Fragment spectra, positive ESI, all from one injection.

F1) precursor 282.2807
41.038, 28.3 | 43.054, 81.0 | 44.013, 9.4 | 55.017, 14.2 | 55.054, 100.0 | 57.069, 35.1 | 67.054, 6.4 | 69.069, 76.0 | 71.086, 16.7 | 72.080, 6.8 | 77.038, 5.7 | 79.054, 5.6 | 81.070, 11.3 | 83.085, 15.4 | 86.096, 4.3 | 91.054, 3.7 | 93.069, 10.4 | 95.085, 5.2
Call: The ion is C18H36NO+. Confidence 1.00. Retention time: 8.9 min.
Peak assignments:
- 95.085: C7H11+
- 93.069: C7H9+
- 86.096: C5H12N+
- 83.085: C6H11+
- 81.070: C6H9+
- 79.054: C6H7+
- 77.038: C6H5+
- 72.080: C4H10N+
- 71.086: C5H11+
- 69.069: C5H9+
- 67.054: C5H7+
- 57.069: C4H9+
- 55.054: C4H7+
- 55.017: C3H3O+
- 44.013: CH2NO+
- 43.054: C3H7+
- 41.038: C3H5+

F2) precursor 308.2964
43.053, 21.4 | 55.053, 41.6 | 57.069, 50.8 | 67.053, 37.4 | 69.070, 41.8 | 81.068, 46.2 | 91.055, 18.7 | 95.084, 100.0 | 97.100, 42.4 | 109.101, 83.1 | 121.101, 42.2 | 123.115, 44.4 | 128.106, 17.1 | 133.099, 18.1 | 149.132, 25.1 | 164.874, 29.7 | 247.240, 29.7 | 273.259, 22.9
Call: The ion is C20H38NO+. Confidence 0.99. Retention time: 8.9 min.
Peak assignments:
- 247.240: C18H31+
- 149.132: C11H17+
- 128.106: C7H14NO+
- 121.101: C9H13+
- 109.101: C8H13+
- 97.100: C7H13+
- 95.084: C7H11+
- 69.070: C5H9+
- 57.069: C4H9+
- 55.053: C4H7+

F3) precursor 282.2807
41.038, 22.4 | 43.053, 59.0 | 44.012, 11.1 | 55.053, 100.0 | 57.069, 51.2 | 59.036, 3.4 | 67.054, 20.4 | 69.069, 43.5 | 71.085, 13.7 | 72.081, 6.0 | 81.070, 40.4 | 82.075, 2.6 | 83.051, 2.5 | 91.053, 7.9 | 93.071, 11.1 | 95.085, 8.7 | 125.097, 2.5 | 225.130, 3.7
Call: The ion is C18H36NO+. Confidence 1.00. Retention time: 8.9 min.
Peak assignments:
- 95.085: C7H11+
- 81.070: C6H9+
- 72.081: C4H10N+
- 71.085: C5H11+
- 69.069: C5H9+
- 67.054: C5H7+
- 57.069: C4H9+
- 55.053: C4H7+
- 43.053: C3H7+
- 41.038: C3H5+

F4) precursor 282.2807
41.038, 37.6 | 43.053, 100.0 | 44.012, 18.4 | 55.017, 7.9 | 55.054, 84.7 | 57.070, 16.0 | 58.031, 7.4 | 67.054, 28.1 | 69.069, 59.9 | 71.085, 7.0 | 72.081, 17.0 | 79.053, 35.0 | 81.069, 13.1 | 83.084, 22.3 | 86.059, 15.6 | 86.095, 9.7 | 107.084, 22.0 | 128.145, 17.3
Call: C18H36NO+; most likely C18H35NO as [M+H]+. No structure assigned. Confidence 0.94. Retention time: 8.9 min.
Peak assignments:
- 83.084: C6H11+
- 81.069: C6H9+
- 79.053: C6H7+
- 72.081: C4H10N+
- 71.085: C5H11+
- 69.069: C5H9+
- 67.054: C5H7+
- 57.070: C4H9+
- 55.054: C4H7+
- 55.017: C3H3O+
- 43.053: C3H7+
- 41.038: C3H5+

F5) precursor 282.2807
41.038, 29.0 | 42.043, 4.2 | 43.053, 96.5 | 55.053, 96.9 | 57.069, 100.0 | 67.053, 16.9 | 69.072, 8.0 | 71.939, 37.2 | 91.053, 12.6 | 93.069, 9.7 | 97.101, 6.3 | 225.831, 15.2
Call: The ion is C18H36NO+. Confidence 1.00. Retention time: 9.0 min.
Peak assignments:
- 97.101: C7H13+
- 93.069: C7H9+
- 91.053: C7H7+
- 67.053: C5H7+
- 57.069: C4H9+
- 55.053: C4H7+
- 43.053: C3H7+
- 41.038: C3H5+

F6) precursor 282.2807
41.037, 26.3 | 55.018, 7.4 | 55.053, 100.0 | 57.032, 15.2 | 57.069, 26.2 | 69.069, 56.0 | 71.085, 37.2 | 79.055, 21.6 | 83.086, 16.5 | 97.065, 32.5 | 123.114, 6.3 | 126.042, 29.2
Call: The ion is C18H36NO+. Likely class: Fatty Acyls. Confidence 1.00. Retention time: 9.0 min.
Peak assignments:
- 97.065: C6H9O+
- 83.086: C6H11+
- 71.085: C5H11+
- 69.069: C5H9+
- 57.069: C4H9+
- 57.032: C3H5O+
- 55.053: C4H7+
- 55.018: C3H3O+

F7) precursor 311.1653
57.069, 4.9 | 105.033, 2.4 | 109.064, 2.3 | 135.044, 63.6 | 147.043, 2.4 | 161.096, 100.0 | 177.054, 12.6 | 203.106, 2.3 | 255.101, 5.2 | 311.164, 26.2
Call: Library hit: Avobenzone; C20H22O3; [M+H]+; COc1ccc(C(=O)CC(=O)c2ccc(C(C)(C)C)cc2)cc1. (Phenylpropanoids and polyketides > Linear 1,3-diarylpropanoids). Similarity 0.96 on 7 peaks. Retention time: 9.0 min.
Peak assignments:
- 311.164: C20H23O3+ (precursor)
- 255.101: C16H15O3+ from *c1ccc(C(=O)CC(=O)c2ccc(OC)cc2)cc1
- 203.106: C13H15O2+ from *C(=O)CC(=O)c1ccc(C(C)(C)C)cc1
- 177.054: C10H9O3+ from *C(=O)CC(=O)c1ccc(OC)cc1
- 161.096: C11H13O+ from *C(=O)c1ccc(C(C)(C)C)cc1
- 147.043: C9H7O2+
- 135.044: C8H7O2+ methylenedioxybenzyl or methoxybenzoyl
- 105.033: C7H5O+ benzoyl

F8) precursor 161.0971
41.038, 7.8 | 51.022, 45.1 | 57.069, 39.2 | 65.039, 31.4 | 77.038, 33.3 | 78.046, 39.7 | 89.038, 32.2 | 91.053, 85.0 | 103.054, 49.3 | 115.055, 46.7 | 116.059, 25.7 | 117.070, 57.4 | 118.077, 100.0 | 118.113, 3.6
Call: The ion is C11H13O+. Likely class: Benzene and substituted derivatives. Confidence 1.00. Retention time: 9.0 min.
Peak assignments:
- 118.077: C9H10+•
- 117.070: C9H9+
- 103.054: C8H7+
- 91.053: C7H7+
- 89.038: C7H5+
- 78.046: C6H6+•
- 77.038: C6H5+
- 65.039: C5H5+
- 57.069: C4H9+
- 51.022: C4H3+
- 41.038: C3H5+
Structure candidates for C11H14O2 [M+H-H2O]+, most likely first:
- 4-tert-Butylbenzoic acid, CC(C)(C)c1ccc(C(=O)O)cc1 (0.30)
- something else (0.70)

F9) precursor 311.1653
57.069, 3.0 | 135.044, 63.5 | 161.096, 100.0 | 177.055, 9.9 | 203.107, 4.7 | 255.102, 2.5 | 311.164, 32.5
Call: C20H22O3, seen as [M+H]+. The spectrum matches Avobenzone, c1cc(OC)ccc1C(=O)CC(=O)c1ccc(C(C)(C)C)cc1 (MSI level 2). Class: Phenylpropanoids and polyketides / Linear 1,3-diarylpropanoids. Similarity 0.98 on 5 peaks. Retention time: 9.1 min.
Peak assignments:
- 311.164: C20H23O3+ (precursor)
- 255.102: C16H15O3+ from *c1ccc(C(=O)CC(=O)c2ccc(OC)cc2)cc1
- 177.055: C10H9O3+ from *C(=O)CC(=O)c1ccc(OC)cc1
- 161.096: C11H13O+ from *C(=O)c1ccc(C(C)(C)C)cc1
- 135.044: C8H7O2+ methylenedioxybenzyl or methoxybenzoyl

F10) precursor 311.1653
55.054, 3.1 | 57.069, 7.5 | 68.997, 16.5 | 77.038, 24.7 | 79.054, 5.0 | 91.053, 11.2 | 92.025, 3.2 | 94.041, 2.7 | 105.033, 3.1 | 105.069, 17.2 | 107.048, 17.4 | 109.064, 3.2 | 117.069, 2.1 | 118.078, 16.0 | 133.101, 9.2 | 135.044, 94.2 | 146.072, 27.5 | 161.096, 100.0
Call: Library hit: Avobenzone; C20H22O3; [M+H]+; COc1ccc(C(=O)CC(=O)c2ccc(C(C)(C)C)cc2)cc1. Compound class: Phenylpropanoids and polyketides / Linear 1,3-diarylpropanoids. Retention time: 9.1 min.
Peak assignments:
- 161.096: C11H13O+ from *C(=O)c1ccc(C(C)(C)C)cc1
- 146.072: C10H10O+•
- 135.044: C8H7O2+ methylenedioxybenzyl or methoxybenzoyl
- 133.101: C10H13+ from *c1ccc(C(C)(C)C)cc1
- 118.078: C9H10+•
- 117.069: C9H9+
- 109.064: C7H9O+ from *c1ccc(OC)cc1
- 107.048: C7H7O+ from *c1ccc(OC)cc1
- 105.069: C8H9+
- 105.033: C7H5O+ benzoyl
- 91.053: C7H7+
- 79.054: C6H7+
- 77.038: C6H5+ phenyl
- 68.997: C3HO2+
- 57.069: C4H9+ from *C(C)(C)C
- 55.054: C4H7+

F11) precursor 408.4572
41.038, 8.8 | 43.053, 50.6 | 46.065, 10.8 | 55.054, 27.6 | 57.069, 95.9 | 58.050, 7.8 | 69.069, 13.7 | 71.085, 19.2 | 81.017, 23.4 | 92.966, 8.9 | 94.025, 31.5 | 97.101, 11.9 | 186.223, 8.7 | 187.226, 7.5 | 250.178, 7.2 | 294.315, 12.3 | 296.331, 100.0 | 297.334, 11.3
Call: The ion is C28H58N+. Confidence 0.94. Retention time: 9.1 min.
Peak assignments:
- 296.331: C20H42N+
- 294.315: C20H40N+
- 97.101: C7H13+
- 71.085: C5H11+
- 69.069: C5H9+
- 57.069: C4H9+
- 55.054: C4H7+
- 46.065: C2H8N+
- 43.053: C3H7+
- 41.038: C3H5+

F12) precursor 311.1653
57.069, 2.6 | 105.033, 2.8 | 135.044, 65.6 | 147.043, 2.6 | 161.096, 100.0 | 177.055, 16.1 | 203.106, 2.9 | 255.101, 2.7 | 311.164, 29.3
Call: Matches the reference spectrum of Avobenzone. Formula C20H22O3, ion [M+H]+, structure COc1ccc(C(=O)CC(=O)c2ccc(C(C)(C)C)cc2)cc1. (Linear 1,3-diarylpropanoids). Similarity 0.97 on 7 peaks. Retention time: 9.1 min.
Peak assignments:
- 311.164: C20H23O3+ (precursor)
- 255.101: C16H15O3+ from *c1ccc(C(=O)CC(=O)c2ccc(OC)cc2)cc1
- 203.106: C13H15O2+ from *C(=O)CC(=O)c1ccc(C(C)(C)C)cc1
- 177.055: C10H9O3+ from *C(=O)CC(=O)c1ccc(OC)cc1
- 161.096: C11H13O+ from *C(=O)c1ccc(C(C)(C)C)cc1
- 147.043: C9H7O2+
- 135.044: C8H7O2+ methylenedioxybenzyl or methoxybenzoyl
- 105.033: C7H5O+ benzoyl

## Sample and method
MS platform: 6545 Q-TOF LC/MS
Run type: blank
Data set: Production of fungal quinones - problems and prospects MS data
Accession: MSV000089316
